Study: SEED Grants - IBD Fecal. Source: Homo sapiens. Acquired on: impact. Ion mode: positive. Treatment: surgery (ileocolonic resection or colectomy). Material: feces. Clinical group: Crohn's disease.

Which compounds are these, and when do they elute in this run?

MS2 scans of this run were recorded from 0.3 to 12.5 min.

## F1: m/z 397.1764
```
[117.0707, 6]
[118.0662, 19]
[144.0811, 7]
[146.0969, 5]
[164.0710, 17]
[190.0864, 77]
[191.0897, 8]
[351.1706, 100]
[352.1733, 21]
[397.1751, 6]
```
Level 2: Benazeprilat | C22H24N2O5 | [M+H]+ | O=C(O)CN1C(=O)C(NC(CCc2ccccc2)C(=O)O)CCc2ccccc21. (Carboxylic acids and derivatives). Eluted at 3.5 min.
Peak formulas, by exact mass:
  117.0707: C9H9+
  118.0662: C8H8N+
  144.0811: C10H10N+
  146.0969: C10H12N+
  164.0710: C9H10NO2+
  190.0864: C11H12NO2+
  351.1706: C21H23N2O3+
  397.1751: C22H25N2O5+ precursor

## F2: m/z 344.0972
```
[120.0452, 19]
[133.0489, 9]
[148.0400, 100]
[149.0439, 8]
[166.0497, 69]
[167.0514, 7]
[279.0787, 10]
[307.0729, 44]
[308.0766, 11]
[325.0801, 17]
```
Likely formula C14H17NO9 ([M+H]+, ion C14H18NO9+). Estimated probability 0.98. Eluted at 2.4 min.
Peak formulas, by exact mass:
  120.0452: C7H6NO+
  133.0489: C5H9O4+
  148.0400: C8H6NO2+
  166.0497: C8H8NO3+
  325.0801: C14H15NO8+•

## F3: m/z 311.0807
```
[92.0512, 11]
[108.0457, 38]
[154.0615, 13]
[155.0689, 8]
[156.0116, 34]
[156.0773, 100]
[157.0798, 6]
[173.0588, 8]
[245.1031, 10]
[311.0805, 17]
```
The ion is C12H15N4O4S+. Likely class: Benzene and substituted derivatives. Estimated probability 1.00. Eluted at 3.9 min.
Peak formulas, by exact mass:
  154.0615: C6H8N3O2+
  156.0116: C6H6NO2S+
  156.0773: C6H10N3O2+
  245.1031: C12H13N4O2+
  311.0805: C12H15N4O4S+ precursor

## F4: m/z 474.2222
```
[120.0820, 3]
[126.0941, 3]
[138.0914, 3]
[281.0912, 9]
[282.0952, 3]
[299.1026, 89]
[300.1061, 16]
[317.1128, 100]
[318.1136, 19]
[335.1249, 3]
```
The ion is C24H32N3O7+. Estimated probability 0.96. Eluted at 3.4 min.
Peak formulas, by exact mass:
  281.0912: C16H13N2O3+
  299.1026: C16H15N2O4+
  317.1128: C16H17N2O5+

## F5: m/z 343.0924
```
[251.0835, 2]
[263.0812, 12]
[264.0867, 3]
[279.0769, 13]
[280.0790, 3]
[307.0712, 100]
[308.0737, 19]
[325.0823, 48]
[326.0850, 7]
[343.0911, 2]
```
Likely formula C17H14N2O6 ([M+H]+, ion C17H15N2O6+). Estimated probability 0.86. Eluted at 2.2 min.
Peak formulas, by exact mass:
  263.0812: C16H11N2O2+
  279.0769: C16H11N2O3+
  307.0712: C17H11N2O4+
  325.0823: C17H13N2O5+
  343.0911: C17H15N2O6+ precursor

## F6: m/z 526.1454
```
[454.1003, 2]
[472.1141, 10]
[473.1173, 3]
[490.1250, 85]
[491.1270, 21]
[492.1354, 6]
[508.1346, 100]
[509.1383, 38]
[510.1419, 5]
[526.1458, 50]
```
Precursor ion composition C19H22F2N9O5S+; no structure assigned. Eluted at 3.3 min.
Peak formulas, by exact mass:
  472.1141: C19H16F2N9O2S+
  490.1250: C19H18F2N9O3S+
  508.1346: C19H20F2N9O4S+
  526.1458: C19H22F2N9O5S+ precursor

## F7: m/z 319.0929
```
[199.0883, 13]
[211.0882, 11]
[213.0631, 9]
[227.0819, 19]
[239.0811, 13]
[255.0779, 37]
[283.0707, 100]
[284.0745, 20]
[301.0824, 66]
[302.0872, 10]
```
Likely formula C15H14N2O6 ([M+H]+, ion C15H15N2O6+). Estimated probability 0.98. Eluted at 3.4 min.
Peak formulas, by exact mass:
  211.0882: C13H11N2O+
  227.0819: C13H11N2O2+
  239.0811: C14H11N2O2+
  255.0779: C14H11N2O3+
  283.0707: C15H11N2O4+
  301.0824: C15H13N2O5+

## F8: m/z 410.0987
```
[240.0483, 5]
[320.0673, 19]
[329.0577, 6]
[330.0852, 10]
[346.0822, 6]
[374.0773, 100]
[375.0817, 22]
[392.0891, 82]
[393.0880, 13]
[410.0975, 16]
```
Likely formula C20H15N3O7 ([M+H]+, ion C20H16N3O7+). Estimated probability 0.96. Eluted at 3.4 min.
Peak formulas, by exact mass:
  320.0673: C17H10N3O4+
  346.0822: C19H12N3O4+
  374.0773: C20H12N3O5+
  392.0891: C20H14N3O6+
  410.0975: C20H16N3O7+ precursor

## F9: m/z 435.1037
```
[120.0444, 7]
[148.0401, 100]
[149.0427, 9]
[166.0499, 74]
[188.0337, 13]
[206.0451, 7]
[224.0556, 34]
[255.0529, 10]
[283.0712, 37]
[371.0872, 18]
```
Likely formula C19H18N2O10 ([M+H]+, ion C19H19N2O10+). Estimated probability 0.73. Eluted at 3.2 min.
Peak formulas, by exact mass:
  120.0444: C7H6NO+
  148.0401: C8H6NO2+
  166.0499: C8H8NO3+
  188.0337: C10H6NO3+
  206.0451: C10H8NO4+
  224.0556: C10H10NO5+
  255.0529: C14H9NO4+•
  283.0712: C15H11N2O4+
  371.0872: C18H15N2O7+

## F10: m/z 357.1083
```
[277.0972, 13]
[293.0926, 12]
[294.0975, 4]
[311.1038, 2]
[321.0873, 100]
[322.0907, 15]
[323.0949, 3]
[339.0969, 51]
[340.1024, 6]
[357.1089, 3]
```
Likely formula C18H16N2O6 ([M+H]+, ion C18H17N2O6+). Estimated probability 0.99. Eluted at 2.8 min.
Peak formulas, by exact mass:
  277.0972: C17H13N2O2+
  293.0926: C17H13N2O3+
  321.0873: C18H13N2O4+
  339.0969: C18H15N2O5+
  357.1089: C18H17N2O6+ precursor
Possible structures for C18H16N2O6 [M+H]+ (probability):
  minocromil, CCCc1c2nc(C(=O)O)cc(NC)c2cc2c(=O)cc(C(=O)O)oc12, p=6%
  CC1(C)C=Cc2cc(-c3c(C(=O)O)c(N)[nH]c(=O)c3C(=O)O)ccc2O1, p=3%
  CCCCc1cc2c(=O)cc(C(=O)O)[nH]c2c2c(=O)cc(C(=O)O)[nH]c12, p=3%
  none of these, p=88%

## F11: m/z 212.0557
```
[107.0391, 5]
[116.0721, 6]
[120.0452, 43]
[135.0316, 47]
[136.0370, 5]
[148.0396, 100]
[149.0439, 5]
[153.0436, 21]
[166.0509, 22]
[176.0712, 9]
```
Likely formula C9H9NO5 ([M+H]+, ion C9H10NO5+). Estimated probability 1.00. Eluted at 0.5 min.
Peak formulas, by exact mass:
  120.0452: C7H6NO+
  135.0316: C7H5NO2+•
  148.0396: C8H6NO2+
  166.0509: C8H8NO3+
Possible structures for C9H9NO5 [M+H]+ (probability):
  O=C(O)CNc1c(O)cccc1C(=O)O (in silico), p=11%
  3-(carboxymethylamino)-2-hydroxybenzoic acid, O=C(O)CNc1cccc(C(=O)O)c1O, p=6%
  5-(carboxymethylamino)-2-hydroxybenzoic acid, O=C(O)CNc1ccc(O)c(C(=O)O)c1, p=5%
  none of these, p=78%

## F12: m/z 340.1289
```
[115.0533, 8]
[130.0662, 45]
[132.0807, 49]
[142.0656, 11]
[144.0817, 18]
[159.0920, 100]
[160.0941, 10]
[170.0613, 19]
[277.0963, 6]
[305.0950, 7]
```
Likely formula C18H17N3O4 ([M+H]+, ion C18H18N3O4+). Likely class: Carboxylic acids and derivatives. Estimated probability 1.00. Eluted at 3.2 min.
Peak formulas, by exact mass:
  130.0662: C9H8N+
  132.0807: C9H10N+
  142.0656: C10H8N+
  144.0817: C10H10N+
  159.0920: C10H11N2+
  170.0613: C11H8NO+
  277.0963: C17H13N2O2+
Possible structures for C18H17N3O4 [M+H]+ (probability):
  NC(Cc1c[nH]c2ccccc12)C(=O)Nc1ccc(O)c(C(=O)O)c1 (in silico), p=22%
  none of these, p=78%
